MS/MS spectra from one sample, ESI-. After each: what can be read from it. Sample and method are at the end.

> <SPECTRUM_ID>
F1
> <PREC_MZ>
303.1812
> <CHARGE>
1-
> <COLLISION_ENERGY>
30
[51.986, 21]
[59.014, 100] "C2H3O2-"
[87.009, 48] "C3H3O3-"
[139.025, 22] "C3H7O6- (C12H20 lost)"
Annotation: Composition C15H27O6-; not identified further. Confidence 0.94. It comes off at 27.3 min.

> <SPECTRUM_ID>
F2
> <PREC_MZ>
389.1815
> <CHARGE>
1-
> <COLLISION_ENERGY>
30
[53.032, 13]
[57.035, 14] "C3H5O-"
[59.014, 100] "C2H3O2-"
[87.009, 22] "C3H3O3-"
[379.438, 15]
Annotation: Composition C18H29O9-; not identified further. Confidence 0.94. It comes off at 27.3 min.

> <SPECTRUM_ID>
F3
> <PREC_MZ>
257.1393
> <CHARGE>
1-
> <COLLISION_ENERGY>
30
[59.014, 41] "C2H3O2- (C11H18O3 lost)"
[87.009, 63] "C3H3O3- (C10H18O2 lost)"
[97.066, 45] "C6H9O- (C7H12O4 lost)"
[153.092, 51] "C9H13O2- (C4H8O3 lost)"
[155.072, 41] "C8H11O3- (C5H10O2 lost)"
[257.139, 100] "precursor"
Annotation: Composition C13H21O5-; not identified further. Confidence 0.95. It comes off at 27.3 min.

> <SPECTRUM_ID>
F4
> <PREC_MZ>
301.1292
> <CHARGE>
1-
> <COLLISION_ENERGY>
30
[59.014, 100] "C2H3O2-"
[65.039, 20] "C5H5-"
[87.009, 39] "C3H3O3-"
Annotation: Composition C14H21O7-; not identified further. Confidence 0.92. It comes off at 27.3 min.

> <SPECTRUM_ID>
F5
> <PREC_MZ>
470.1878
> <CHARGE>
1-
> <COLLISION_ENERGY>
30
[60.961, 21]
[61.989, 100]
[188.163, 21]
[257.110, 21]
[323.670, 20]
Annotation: No confident match or formula. It comes off at 27.3 min.

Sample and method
Organism: Caenorhabditis elegans
Instrument: Thermo Orbitrap ID-X Tribrid
Study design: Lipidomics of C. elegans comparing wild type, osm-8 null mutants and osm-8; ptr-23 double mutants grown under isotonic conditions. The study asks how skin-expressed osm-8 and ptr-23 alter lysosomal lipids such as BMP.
This injection: time: day 1 adult; method: negative mode lipidomics, C18; genotype: osm-8(dr170) ptr-23(dr180) double mutant; material: whole worms (day 1 adults); medium: NGM plates with OP50, 51 mM NaCl
Data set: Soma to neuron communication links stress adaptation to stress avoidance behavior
